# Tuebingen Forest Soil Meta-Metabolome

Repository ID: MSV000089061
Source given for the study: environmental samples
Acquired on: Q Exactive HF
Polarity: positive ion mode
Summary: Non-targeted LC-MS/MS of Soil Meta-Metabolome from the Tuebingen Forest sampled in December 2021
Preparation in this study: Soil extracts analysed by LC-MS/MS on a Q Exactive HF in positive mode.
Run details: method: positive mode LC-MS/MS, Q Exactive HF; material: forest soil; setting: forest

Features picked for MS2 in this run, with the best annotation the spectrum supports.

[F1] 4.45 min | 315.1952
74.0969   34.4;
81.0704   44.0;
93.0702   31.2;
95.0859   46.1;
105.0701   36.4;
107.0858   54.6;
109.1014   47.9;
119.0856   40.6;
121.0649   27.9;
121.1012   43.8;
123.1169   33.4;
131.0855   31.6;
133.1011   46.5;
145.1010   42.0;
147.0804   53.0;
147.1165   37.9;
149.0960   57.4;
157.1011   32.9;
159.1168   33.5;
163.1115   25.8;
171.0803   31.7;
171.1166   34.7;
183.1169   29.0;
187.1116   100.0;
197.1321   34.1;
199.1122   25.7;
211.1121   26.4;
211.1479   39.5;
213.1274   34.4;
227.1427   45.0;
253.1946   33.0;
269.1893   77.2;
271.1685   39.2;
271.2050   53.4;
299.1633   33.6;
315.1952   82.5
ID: Ion formula C20H27O3+; adduct and structure open. (p = 0.99).
Structure candidates, most likely first: CC(C)(O)c1ccc2c(c1)C(O)CC1C(C)(C(=O)O)CCCC21C as [M+H-H2O]+ 0.07; CC(C)c1ccc2c(c1)C(OO)CC1C(C)(C(=O)O)CCCC21C as [M+H-H2O]+ 0.04; CC(C)c1ccc2c(c1)C(=O)CC1C(C)(C(=O)O)CCCC21C as [M+H]+ 0.04; not listed 0.85
Fragment ions: 81.0704 C6H9+; 93.0702 C7H9+; 95.0859 C7H11+; 105.0701 C8H9+; 107.0858 C8H11+; 109.1014 C8H13+; 119.0856 C9H11+ (C11H16O3 lost); 121.0649 C8H9O+ (C12H18O2 lost); 123.1169 C9H15+ (C11H12O3 lost); 163.1115 C11H15O+ (C9H12O2 lost); 171.0803 C12H11O+ (C8H16O2 lost); 183.1169 C14H15+ (C6H12O3 lost); 187.1116 C13H15O+ (C7H12O2 lost); 197.1321 C15H17+ (C5H10O3 lost); 199.1122 C14H15O+ (C6H12O2 lost); 211.1121 C15H15O+ (C5H12O2 lost); 211.1479 C16H19+ (C4H8O3 lost); 213.1274 C15H17O+ (C5H10O2 lost); 227.1427 C16H19O+ (C4H8O2 lost); 253.1946 C19H25+ (CH2O3 lost); 269.1893 C19H25O+ (CH2O2 lost); 271.2050 C19H27O+ (CO2 lost); 315.1952 precursor

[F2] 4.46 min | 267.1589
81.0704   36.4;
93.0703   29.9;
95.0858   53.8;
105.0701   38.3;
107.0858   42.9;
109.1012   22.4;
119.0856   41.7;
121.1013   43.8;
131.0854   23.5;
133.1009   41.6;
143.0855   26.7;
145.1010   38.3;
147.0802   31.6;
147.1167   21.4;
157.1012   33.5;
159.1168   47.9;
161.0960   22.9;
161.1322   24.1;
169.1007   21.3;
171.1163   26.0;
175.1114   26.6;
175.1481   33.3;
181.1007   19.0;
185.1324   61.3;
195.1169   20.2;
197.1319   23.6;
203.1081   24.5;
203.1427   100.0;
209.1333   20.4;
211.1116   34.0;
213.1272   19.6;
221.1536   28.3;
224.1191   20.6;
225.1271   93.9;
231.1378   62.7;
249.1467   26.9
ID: Likely formula C15H22O4 ([M+H]+, ion C15H23O4+). (p = 0.91).
Structure candidates for C15H22O4 [M+H]+, most likely first: Penarine E, CC1CCC2CC(C(=O)O)C3CC(C)(C(=O)O)CC123 0.04; Verrucarol, CC1=CC2OC3CC(O)C(C)(C2(CO)CC1)C31CO1 0.04; Deoxyartemisinin, CC1CCC2C(C)C(=O)OC3OC4(C)CCC1C32O4 0.03; not listed 0.89
Fragment ions: 81.0704 C6H9+ (C9H14O4 lost); 93.0703 C7H9+ (C8H14O4 lost); 95.0858 C7H11+ (C8H12O4 lost); 105.0701 C8H9+ (C7H14O4 lost); 107.0858 C8H11+ (C7H12O4 lost); 109.1012 C8H13+ (C7H10O4 lost); 119.0856 C9H11+ (C6H12O4 lost); 143.0855 C11H11+ (C4H12O4 lost); 161.0960 C11H13O+ (C4H10O3 lost); 161.1322 C12H17+ (C3H6O4 lost); 169.1007 C13H13+ (C2H10O4 lost); 175.1114 C12H15O+ (C3H8O3 lost); 175.1481 C13H19+ (C2H4O4 lost); 181.1007 C14H13+ (CH10O4 lost); 185.1324 C14H17+ (CH6O4 lost); 195.1169 C15H15+ (H8O4 lost); 203.1427 C14H19O+ (CH2O2 + H2O lost); 213.1272 C15H17O+ (3 H2O lost); 221.1536 C14H21O2+ (CH2O2 lost); 231.1378 C15H19O2+ (2 H2O lost)

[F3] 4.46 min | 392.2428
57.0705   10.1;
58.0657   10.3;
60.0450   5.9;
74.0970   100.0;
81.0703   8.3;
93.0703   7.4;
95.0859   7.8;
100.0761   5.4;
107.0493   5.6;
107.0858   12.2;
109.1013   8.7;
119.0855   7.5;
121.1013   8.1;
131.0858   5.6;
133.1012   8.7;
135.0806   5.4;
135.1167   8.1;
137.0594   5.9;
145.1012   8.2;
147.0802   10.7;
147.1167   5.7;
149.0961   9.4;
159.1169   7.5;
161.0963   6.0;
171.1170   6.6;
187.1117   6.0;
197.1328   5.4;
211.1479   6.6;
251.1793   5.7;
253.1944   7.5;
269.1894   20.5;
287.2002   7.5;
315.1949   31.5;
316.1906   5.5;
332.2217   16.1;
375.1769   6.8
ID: Ion formula C22H34NO5+; adduct and structure open. (p = 1.00).
Fragment ions: 57.0705 C4H9+; 58.0657 C3H8N+; 60.0450 C2H6NO+; 74.0970 C4H12N+; 81.0703 C6H9+; 93.0703 C7H9+; 95.0859 C7H11+; 100.0761 C5H10NO+; 107.0493 C7H7O+; 107.0858 C8H11+; 109.1013 C8H13+; 119.0855 C9H11+; 135.0806 C9H11O+; 137.0594 C8H9O2+; 161.0963 C11H13O+; 187.1117 C13H15O+; 197.1328 C15H17+ (C7H17NO5 lost); 211.1479 C16H19+ (C6H15NO5 lost); 251.1793 C19H23+ (C3H11NO5 lost); 253.1944 C19H25+ (C3H9NO5 lost); 269.1894 C19H25O+ (C3H9NO4 lost); 287.2002 C19H27O2+ (C3H7NO3 lost); 315.1949 C20H27O3+ (C2H7NO2 lost); 316.1906 C19H26NO3+ (C3H8O2 lost); 332.2217 C20H30NO3+ (C2H4O2 lost)

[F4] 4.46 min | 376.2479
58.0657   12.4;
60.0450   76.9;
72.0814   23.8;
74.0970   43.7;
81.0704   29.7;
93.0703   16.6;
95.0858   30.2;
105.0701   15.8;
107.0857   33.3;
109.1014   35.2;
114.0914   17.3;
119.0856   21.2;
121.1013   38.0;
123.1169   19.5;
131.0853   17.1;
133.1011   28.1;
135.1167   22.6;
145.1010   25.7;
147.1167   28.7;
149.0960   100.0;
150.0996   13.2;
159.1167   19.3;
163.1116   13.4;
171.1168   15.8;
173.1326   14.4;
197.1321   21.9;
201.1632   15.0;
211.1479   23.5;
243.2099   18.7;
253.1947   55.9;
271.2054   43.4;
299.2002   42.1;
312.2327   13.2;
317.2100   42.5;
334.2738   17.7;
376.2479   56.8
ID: Ion formula C22H34NO4+; adduct and structure open. Class: Prenol lipids. (p = 0.99).
Fragment ions: 58.0657 C3H8N+; 60.0450 C2H6NO+; 72.0814 C4H10N+; 74.0970 C4H12N+; 81.0704 C6H9+; 93.0703 C7H9+; 95.0858 C7H11+; 105.0701 C8H9+; 107.0857 C8H11+; 109.1014 C8H13+; 114.0914 C6H12NO+; 119.0856 C9H11+; 123.1169 C9H15+; 163.1116 C11H15O+; 197.1321 C15H17+ (C7H17NO4 lost); 201.1632 C15H21+ (C7H13NO4 lost); 211.1479 C16H19+ (C6H15NO4 lost); 253.1947 C19H25+ (C3H9NO4 lost); 271.2054 C19H27O+ (C3H7NO3 lost); 299.2002 C20H27O2+ (C2H7NO2 lost); 312.2327 C21H30NO+ (CH2O2 + H2O lost); 376.2479 precursor

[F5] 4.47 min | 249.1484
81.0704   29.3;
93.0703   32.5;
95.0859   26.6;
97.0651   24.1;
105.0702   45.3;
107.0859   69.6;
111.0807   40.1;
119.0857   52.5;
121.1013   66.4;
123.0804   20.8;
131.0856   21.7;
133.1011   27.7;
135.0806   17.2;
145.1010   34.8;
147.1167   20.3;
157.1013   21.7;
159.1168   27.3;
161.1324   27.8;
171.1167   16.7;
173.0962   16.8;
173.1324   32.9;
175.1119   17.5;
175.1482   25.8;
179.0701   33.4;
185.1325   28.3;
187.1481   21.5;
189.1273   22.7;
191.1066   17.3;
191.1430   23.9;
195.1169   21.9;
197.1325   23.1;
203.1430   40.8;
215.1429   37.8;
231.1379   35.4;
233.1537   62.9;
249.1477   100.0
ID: Ion formula C15H21O3+; adduct and structure open. (p = 1.00).
Fragment ions: 81.0704 C6H9+ (C9H12O3 lost); 93.0703 C7H9+ (C8H12O3 lost); 95.0859 C7H11+ (C8H10O3 lost); 97.0651 C6H9O+ (C9H12O2 lost); 105.0702 C8H9+ (C7H12O3 lost); 107.0859 C8H11+ (C7H10O3 lost); 111.0807 C7H11O+ (C8H10O2 lost); 119.0857 C9H11+ (C6H10O3 lost); 123.0804 C8H11O+ (C7H10O2 lost); 135.0806 C9H11O+ (C6H10O2 lost); 161.1324 C12H17+ (C3H4O3 lost); 173.0962 C12H13O+ (C3H8O2 lost); 175.1119 C12H15O+ (C3H6O2 lost); 175.1482 C13H19+ (C2H2O3 lost); 179.0701 C10H11O3+ (C5H10 lost); 185.1325 C14H17+ (CH2O2 + H2O lost); 187.1481 C14H19+ (CH2O3 lost); 189.1273 C13H17O+ (C2H4O2 lost); 191.1066 C12H15O2+ (C3H6O lost); 191.1430 C13H19O+ (C2H2O2 lost); 195.1169 C15H15+ (3 H2O lost); 203.1430 C14H19O+ (CH2O2 lost); 231.1379 C15H19O2+ (H2O lost); 249.1477 precursor

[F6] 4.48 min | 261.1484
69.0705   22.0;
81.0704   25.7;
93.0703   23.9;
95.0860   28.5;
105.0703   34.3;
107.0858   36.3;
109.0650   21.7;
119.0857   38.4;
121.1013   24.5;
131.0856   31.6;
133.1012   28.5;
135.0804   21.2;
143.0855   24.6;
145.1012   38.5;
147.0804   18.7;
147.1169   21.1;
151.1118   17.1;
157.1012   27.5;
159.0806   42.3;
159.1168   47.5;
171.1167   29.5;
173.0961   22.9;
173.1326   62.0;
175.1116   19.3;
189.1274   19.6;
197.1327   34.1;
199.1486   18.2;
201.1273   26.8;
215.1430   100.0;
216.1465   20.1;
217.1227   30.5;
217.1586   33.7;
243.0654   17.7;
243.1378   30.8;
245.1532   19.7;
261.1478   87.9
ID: Ion formula C16H21O3+; adduct and structure open. (p = 1.00).
Fragment ions: 69.0705 C5H9+ (C11H12O3 lost); 81.0704 C6H9+ (C10H12O3 lost); 93.0703 C7H9+ (C9H12O3 lost); 95.0860 C7H11+ (C9H10O3 lost); 105.0703 C8H9+ (C8H12O3 lost); 107.0858 C8H11+ (C8H10O3 lost); 109.0650 C7H9O+ (C9H12O2 lost); 119.0857 C9H11+ (C7H10O3 lost); 135.0804 C9H11O+ (C7H10O2 lost); 143.0855 C11H11+ (C5H10O3 lost); 151.1118 C10H15O+ (C6H6O2 lost); 159.0806 C11H11O+ (C5H10O2 lost); 173.0961 C12H13O+ (C4H8O2 lost); 175.1116 C12H15O+ (C4H6O2 lost); 189.1274 C13H17O+ (C3H4O2 lost); 197.1327 C15H17+ (CH2O2 + H2O lost); 199.1486 C15H19+ (CH2O3 lost); 201.1273 C14H17O+ (C2H4O2 lost); 215.1430 C15H19O+ (CH2O2 lost); 217.1227 C14H17O2+ (C2H4O lost); 217.1586 C15H21O+ (CO2 lost); 243.1378 C16H19O2+ (H2O lost); 261.1478 precursor

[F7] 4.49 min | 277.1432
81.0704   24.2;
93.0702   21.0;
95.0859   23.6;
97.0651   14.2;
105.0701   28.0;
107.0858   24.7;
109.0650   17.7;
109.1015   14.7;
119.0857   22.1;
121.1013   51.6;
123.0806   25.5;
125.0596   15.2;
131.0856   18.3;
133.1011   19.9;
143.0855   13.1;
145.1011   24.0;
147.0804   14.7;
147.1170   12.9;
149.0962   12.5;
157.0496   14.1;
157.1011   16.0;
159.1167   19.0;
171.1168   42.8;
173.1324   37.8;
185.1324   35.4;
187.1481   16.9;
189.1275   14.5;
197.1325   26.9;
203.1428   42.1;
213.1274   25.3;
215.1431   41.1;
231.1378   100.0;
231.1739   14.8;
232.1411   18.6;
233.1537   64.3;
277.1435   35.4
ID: Ion formula C16H21O4+; adduct and structure open. (p = 0.99).
Fragment ions: 81.0704 C6H9+ (C10H12O4 lost); 93.0702 C7H9+ (C9H12O4 lost); 95.0859 C7H11+ (C9H10O4 lost); 97.0651 C6H9O+ (C10H12O3 lost); 105.0701 C8H9+ (C8H12O4 lost); 107.0858 C8H11+ (C8H10O4 lost); 109.0650 C7H9O+ (C9H12O3 lost); 109.1015 C8H13+ (C8H8O4 lost); 119.0857 C9H11+ (C7H10O4 lost); 123.0806 C8H11O+ (C8H10O3 lost); 125.0596 C7H9O2+ (C9H12O2 lost); 143.0855 C11H11+ (C5H10O4 lost); 157.0496 C7H9O4+ (C9H12 lost); 185.1324 C14H17+ (C2H4O4 lost); 187.1481 C14H19+ (C2H2O4 lost); 189.1275 C13H17O+ (C3H4O3 lost); 197.1325 C15H17+ (CH4O4 lost); 203.1428 C14H19O+ (C2H2O3 lost); 213.1274 C15H17O+ (CH2O2 + H2O lost); 215.1431 C15H19O+ (CH2O3 lost); 231.1378 C15H19O2+ (CH2O2 lost); 233.1537 C15H21O2+ (CO2 lost); 277.1435 precursor

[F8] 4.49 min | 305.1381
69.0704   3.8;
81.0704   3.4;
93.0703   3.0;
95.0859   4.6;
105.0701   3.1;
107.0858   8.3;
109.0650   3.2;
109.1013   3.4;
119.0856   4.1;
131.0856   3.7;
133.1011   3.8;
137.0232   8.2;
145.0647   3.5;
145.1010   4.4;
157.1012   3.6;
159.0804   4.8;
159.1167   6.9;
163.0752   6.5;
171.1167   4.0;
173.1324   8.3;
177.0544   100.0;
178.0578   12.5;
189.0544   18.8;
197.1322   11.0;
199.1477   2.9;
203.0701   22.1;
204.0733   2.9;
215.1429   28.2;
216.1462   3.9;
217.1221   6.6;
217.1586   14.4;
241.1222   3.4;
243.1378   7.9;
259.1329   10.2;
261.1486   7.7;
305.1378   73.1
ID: Likely formula C17H20O5 ([M+H]+, ion C17H21O5+). (p = 0.88).
Structure candidates for C17H20O5 [M+H]+, most likely first: CC1(C(=O)O)CCCC2(C)c3ccc(O)c(O)c3C(=O)CC12 (in silico) 0.07; CC1(C(=O)O)CCCC2(C)c3cc(O)c(O)cc3C(=O)CC12 (in silico) 0.05; not listed 0.88
Fragment ions: 95.0859 C7H11+; 107.0858 C8H11+ (C9H10O5 lost); 119.0856 C9H11+ (C8H10O5 lost); 137.0232 C7H5O3+ (C10H16O2 lost); 159.0804 C11H11O+ (C6H10O4 lost); 163.0752 C10H11O2+ (C7H10O3 lost); 177.0544 C10H9O3+ (C7H12O2 lost); 189.0544 C11H9O3+ (C6H12O2 lost); 197.1322 C15H17+ (C2H4O5 lost); 203.0701 C12H11O3+ (C5H10O2 lost); 215.1429 C15H19O+ (C2H2O4 lost); 217.1221 C14H17O2+ (C3H4O3 lost); 217.1586 C15H21O+ (C2O4 lost); 243.1378 C16H19O2+ (CH2O3 lost); 259.1329 C16H19O3+ (CH2O2 lost); 261.1486 C16H21O3+ (CO2 lost); 305.1378 precursor
